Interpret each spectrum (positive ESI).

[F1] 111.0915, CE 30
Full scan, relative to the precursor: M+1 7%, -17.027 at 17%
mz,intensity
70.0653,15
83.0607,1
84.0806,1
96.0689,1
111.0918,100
Assigned ions: 84.0806 C5H10N+, 83.0607 C4H7N2+, 70.0653 C4H8N+. The ion is C6H11N2+. Confidence 0.99. It comes off at 1 s.

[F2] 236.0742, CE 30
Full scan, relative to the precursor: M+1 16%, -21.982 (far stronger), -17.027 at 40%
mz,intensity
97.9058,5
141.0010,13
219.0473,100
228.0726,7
Fragment formulas: 219.0473 C12H11O2S+, 141.0010 C6H5O2S+. The ion is C12H14NO2S+. Confidence 0.98. It comes off at 2 s.

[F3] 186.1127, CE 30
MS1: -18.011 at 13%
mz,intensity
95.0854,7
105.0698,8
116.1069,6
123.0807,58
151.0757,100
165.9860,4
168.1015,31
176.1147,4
The ion is C9H16NO3+. Confidence 1.00. It comes off at 2 s.

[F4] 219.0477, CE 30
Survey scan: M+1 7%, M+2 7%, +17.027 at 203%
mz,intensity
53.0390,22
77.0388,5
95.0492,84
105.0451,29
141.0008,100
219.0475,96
Losses: C6H6 (benzene) to 141.0008. Marker ions: 77.0388 phenyl. [M+H]+ of Diphenylsulfone (C12H10O2S); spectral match. c1cccc(S(=O)(=O)c2ccccc2)c1. (Benzenoids / Benzene and substituted derivatives). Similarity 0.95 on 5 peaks. Possibly an in-source product of F2. It comes off at 4 s.

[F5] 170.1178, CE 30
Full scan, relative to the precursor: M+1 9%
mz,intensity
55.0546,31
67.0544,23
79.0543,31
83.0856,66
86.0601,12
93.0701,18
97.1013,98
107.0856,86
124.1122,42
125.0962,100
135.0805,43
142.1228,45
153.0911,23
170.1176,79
Fragments: 125.0962 C8H13O+, 107.0856 C8H11+, 97.1013 C7H13+. The ion is C9H16NO2+. Confidence 1.00. It comes off at 7 s.

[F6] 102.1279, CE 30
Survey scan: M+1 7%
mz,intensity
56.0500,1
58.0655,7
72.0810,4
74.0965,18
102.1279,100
Assigned ions: 74.0965 C4H12N+, 72.0810 C4H10N+, 58.0655 C3H8N+. C6H16N+; most likely C6H15N as [M+H]+. No structure assigned. Likely class: Organonitrogen compounds. Confidence 0.92. It comes off at 10 s.
Ranked candidates for C6H15N [M+H]+: 0.45 Triethylamine, CCN(CC)CC | 0.55 none of these

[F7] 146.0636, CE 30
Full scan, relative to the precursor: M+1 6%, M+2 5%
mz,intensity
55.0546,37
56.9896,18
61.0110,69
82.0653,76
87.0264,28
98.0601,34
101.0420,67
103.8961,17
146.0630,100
Main product ions: 101.0420 C5H9S+, 82.0653 C5H8N+, 61.0110 C2H5S+, 55.0546 C4H7+. The ion is C6H12NOS+. Confidence 1.00. It comes off at 17 s.

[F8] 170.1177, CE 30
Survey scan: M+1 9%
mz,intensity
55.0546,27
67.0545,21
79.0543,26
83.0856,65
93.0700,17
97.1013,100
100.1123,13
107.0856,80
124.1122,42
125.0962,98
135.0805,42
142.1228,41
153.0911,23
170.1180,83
Assigned ions: 135.0805 C9H11O+, 125.0962 C8H13O+, 124.1122 C8H14N+, 107.0856 C8H11+, 97.1013 C7H13+, 83.0856 C6H11+. The ion is C9H16NO2+. Confidence 1.00. It comes off at 33 s.

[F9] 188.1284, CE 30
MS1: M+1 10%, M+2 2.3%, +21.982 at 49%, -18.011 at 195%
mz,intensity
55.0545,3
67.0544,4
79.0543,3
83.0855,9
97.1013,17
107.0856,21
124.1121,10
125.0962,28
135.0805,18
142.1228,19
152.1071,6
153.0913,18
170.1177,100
Main product ions: 170.1177 C9H16NO2+, 125.0962 C8H13O+, 107.0856 C8H11+. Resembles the [M+H]+ spectrum of Azelaic acid (O=C(O)CCCCCCCC(=O)O, m/z 189.1121); the precursor differs by +HN -O. 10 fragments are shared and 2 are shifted. Ion C9H18NO3+, neutral C9H17NO3. Probably O replaced by NH (such as acid to amide); the site is not known. The link is tentative. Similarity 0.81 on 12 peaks. It comes off at 37 s.

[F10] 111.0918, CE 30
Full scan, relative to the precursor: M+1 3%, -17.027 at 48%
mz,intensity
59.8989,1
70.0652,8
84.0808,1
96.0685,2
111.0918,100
Main product ions: 84.0808 C5H10N+, 70.0652 C4H8N+. The ion is C6H11N2+. Confidence 0.99. It comes off at 38 s.

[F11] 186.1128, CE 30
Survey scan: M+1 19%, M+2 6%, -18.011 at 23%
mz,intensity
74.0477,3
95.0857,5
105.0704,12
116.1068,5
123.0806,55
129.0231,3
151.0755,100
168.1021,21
Main product ions: 168.1021 C9H14NO2+, 151.0755 C9H11O2+, 123.0806 C8H11O+. The ion is C9H16NO3+. Confidence 1.00. It comes off at 38 s.

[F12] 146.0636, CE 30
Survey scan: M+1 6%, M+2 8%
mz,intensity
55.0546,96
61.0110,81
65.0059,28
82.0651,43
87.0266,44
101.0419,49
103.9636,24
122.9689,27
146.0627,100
Assigned ions: 61.0110 C2H5S+, 55.0546 C4H7+. The ion is C6H12NOS+. Confidence 1.00. It comes off at 40 s.

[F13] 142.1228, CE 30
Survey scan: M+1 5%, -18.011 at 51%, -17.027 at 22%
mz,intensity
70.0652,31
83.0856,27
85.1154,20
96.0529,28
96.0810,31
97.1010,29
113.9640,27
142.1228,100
Assigned ions: 97.1010 C7H13+, 96.0810 C6H10N+, 70.0652 C4H8N+. The ion is C8H16NO+. Confidence 1.00. It comes off at 41 s.
Ranked candidates for C8H17NO2 [M+H-H2O]+: 0.18 Pregabalin, CC(C)CC(CN)CC(=O)O | 0.82 none of these

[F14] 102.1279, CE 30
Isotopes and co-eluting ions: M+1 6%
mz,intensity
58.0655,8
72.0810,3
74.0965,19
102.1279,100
Peaks explained: 74.0965 C4H12N+, 72.0810 C4H10N+, 58.0655 C3H8N+. C6H16N+; most likely C6H15N as [M+H]+. No structure assigned. Likely class: Organonitrogen compounds. Confidence 0.92. It comes off at 42 s.
Ranked candidates for C6H15N [M+H]+: 0.45 Triethylamine, CCN(CC)CC | 0.55 none of these

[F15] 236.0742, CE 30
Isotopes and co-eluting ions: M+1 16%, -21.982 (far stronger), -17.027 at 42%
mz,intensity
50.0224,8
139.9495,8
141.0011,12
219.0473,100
Assigned ions: 219.0473 C12H11O2S+, 141.0011 C6H5O2S+. The ion is C12H14NO2S+. Confidence 0.92. It comes off at 45 s.

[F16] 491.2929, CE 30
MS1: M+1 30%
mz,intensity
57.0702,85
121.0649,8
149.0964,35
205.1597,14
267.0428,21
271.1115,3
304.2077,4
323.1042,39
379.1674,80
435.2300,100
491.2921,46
Main product ions: 435.2300 C24H36O5P+, 379.1674 C20H28O5P+, 57.0702 C4H9+. C28H44O5P+; most likely C28H43O5P as [M+H]+. No structure assigned. Confidence 0.97. It comes off at 48 s.

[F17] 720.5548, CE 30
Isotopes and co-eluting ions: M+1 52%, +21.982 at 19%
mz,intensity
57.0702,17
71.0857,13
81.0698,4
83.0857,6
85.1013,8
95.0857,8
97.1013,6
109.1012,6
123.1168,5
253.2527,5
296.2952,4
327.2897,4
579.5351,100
Peaks explained: 579.5351 C37H71O4+, 57.0702 C4H9+. Lipid: PE 34:0 (C39H78NO8P, [M+H]+). It comes off at 48 s.

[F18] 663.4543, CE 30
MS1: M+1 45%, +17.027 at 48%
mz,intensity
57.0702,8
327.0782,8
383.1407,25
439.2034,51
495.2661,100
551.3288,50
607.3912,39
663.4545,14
Losses: C4H8 (butene) to 607.3912. C42H63O4P, seen as [M+H]+. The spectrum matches Tris(2,4-di-tert-butylphenyl)phosphate, CC(C)(C)c1ccc(OP(=O)(Oc2ccc(C(C)(C)C)cc2C(C)(C)C)Oc2ccc(C(C)(C)C)cc2C(C)(C)C)c(C(C)(C)C)c1 (MSI level 2). (Organic acids and derivatives / Organic phosphoric acids and derivatives). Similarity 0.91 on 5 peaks. It comes off at 51 s.

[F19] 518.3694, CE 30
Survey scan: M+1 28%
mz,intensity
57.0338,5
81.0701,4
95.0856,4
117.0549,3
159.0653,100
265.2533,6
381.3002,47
Peaks explained: 381.3002 C23H41O4+, 265.2533 C18H33O+, 159.0653 C7H11O4+. The ion is C27H52NO8+. Confidence 1.00. It comes off at 53 s.

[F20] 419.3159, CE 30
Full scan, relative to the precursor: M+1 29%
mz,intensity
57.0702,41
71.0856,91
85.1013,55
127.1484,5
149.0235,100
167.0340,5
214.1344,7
Fragment formulas: 149.0235 C8H5O3+, 85.1013 C6H13+, 71.0856 C5H11+, 57.0702 C4H9+. Level 4: C26H43O4+. It comes off at 53 s.

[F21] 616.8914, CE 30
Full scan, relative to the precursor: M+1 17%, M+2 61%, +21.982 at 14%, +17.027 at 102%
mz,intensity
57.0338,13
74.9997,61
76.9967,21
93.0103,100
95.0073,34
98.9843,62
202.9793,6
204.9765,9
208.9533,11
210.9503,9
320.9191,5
Not annotated. It comes off at 54 s.

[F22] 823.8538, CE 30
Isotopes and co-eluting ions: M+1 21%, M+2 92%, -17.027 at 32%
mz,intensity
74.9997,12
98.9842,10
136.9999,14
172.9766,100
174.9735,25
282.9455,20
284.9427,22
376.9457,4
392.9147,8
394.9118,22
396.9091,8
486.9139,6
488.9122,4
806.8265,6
Unknown. It comes off at 54 s.

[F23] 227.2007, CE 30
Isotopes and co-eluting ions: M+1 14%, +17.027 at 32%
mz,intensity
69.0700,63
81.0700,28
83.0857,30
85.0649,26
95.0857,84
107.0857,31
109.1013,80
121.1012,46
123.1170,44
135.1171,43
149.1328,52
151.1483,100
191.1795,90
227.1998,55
Peaks explained: 191.1795 C14H23+, 151.1483 C11H19+, 149.1328 C11H17+, 109.1013 C8H13+, 95.0857 C7H11+, 69.0700 C5H9+. C14H27O2+; most likely C14H26O2 as [M+H]+. No structure assigned. Confidence 0.95. It comes off at 55 s.

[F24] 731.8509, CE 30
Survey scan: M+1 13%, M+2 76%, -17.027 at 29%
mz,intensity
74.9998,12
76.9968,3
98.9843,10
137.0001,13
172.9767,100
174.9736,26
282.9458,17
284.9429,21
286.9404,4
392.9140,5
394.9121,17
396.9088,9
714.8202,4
Unknown. It comes off at 55 s.

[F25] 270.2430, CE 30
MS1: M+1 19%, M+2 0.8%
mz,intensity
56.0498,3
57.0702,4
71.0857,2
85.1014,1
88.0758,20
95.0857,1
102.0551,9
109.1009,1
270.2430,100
Main product ions: 102.0551 C4H8NO2+, 88.0758 C4H10NO+, 85.1014 C6H13+, 71.0857 C5H11+, 57.0702 C4H9+, 56.0498 C3H6N+. C16H32NO2+; most likely C16H31NO2 as [M+H]+. No structure assigned. Confidence 0.84. It comes off at 56 s.

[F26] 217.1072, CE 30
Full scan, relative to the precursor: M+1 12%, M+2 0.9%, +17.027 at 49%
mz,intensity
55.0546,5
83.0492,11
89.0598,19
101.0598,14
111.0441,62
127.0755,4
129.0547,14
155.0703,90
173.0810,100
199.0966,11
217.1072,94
Assigned ions: 173.0810 C8H13O4+, 155.0703 C8H11O3+, 111.0441 C6H7O2+, 89.0598 C4H9O2+. The ion is C10H17O5+. Confidence 0.99. It comes off at 58 s.

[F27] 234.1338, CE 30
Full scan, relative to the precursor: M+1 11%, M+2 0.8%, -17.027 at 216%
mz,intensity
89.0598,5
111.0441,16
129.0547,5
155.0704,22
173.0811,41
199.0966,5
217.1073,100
Peaks explained: 217.1073 C10H17O5+, 173.0811 C8H13O4+, 155.0704 C8H11O3+. The ion is C10H20NO5+. Confidence 1.00. It comes off at 58 s.

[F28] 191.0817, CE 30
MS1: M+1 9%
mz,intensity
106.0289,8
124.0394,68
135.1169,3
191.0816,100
C10H11N2O2+; most likely C10H10N2O2 as [M+H]+. No structure assigned. Confidence 0.84. It comes off at 60 s.
Ranked candidates for C10H10N2O2 [M+H]+: 0.18 N#CCCCOC(=O)c1cccnc1 (in silico) | 0.82 none of these

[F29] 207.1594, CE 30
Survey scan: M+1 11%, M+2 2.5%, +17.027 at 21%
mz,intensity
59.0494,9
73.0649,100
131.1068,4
Fragments: 73.0649 C4H9O+, 59.0494 C3H7O+. C10H23O4+; most likely C10H22O4 as [M+H]+. No structure assigned. Likely class: Organooxygen compounds. Confidence 0.99. It comes off at 60 s.
Ranked candidates for C10H22O4 [M+H]+: 0.44 COCC(C)OCC(C)OCC(C)O | 0.04 2-[2-(2-methoxypropoxy)propoxy]propan-1-ol, COC(C)COC(C)COC(C)CO | 0.52 none of these

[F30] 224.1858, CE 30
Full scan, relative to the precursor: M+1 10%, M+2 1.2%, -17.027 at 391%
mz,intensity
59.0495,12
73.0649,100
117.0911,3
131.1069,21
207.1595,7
C10H26NO4+; most likely C10H22O4 as [M+NH4]+. No structure assigned. Likely class: Organooxygen compounds. Confidence 0.98. It comes off at 60 s.
Ranked candidates for C10H22O4 [M+NH4]+: 0.25 COCC(C)OCC(C)OCC(C)O | 0.75 none of these

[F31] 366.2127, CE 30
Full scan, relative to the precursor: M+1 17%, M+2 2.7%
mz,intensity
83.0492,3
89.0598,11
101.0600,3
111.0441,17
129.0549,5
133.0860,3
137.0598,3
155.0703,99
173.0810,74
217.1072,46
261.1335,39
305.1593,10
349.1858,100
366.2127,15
Fragments: 349.1858 C16H29O8+, 217.1072 C10H17O5+, 173.0810 C8H13O4+, 155.0703 C8H11O3+. C16H32NO8+; most likely C16H28O8 as [M+NH4]+. No structure assigned. Confidence 0.98. It comes off at 61 s.

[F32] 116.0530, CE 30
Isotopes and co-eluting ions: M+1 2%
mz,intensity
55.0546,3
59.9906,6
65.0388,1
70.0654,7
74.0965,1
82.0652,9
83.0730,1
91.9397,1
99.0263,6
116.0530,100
Main product ions: 82.0652 C5H8N+, 70.0654 C4H8N+, 59.9906 CH2NS+. The ion is C5H10NS+. Confidence 1.00. It comes off at 61 s.

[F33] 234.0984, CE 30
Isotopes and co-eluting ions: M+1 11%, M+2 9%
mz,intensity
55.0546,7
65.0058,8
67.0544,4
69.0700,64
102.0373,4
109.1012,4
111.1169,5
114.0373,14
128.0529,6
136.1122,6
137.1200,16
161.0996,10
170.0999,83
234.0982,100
Fragments: 170.0999 C9H16NS+, 69.0700 C5H9+. The ion is C10H20NOS2+. Confidence 1.00. It comes off at 61 s.

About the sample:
Source: Arabidopsis thaliana
Instrument: Thermo Q Exactive HF hybrid Orbitrap
Material: plant tissue
Method: HILIC amide, positive mode
Project: Arabidopsis Nit1 knockout metabolomics
Repository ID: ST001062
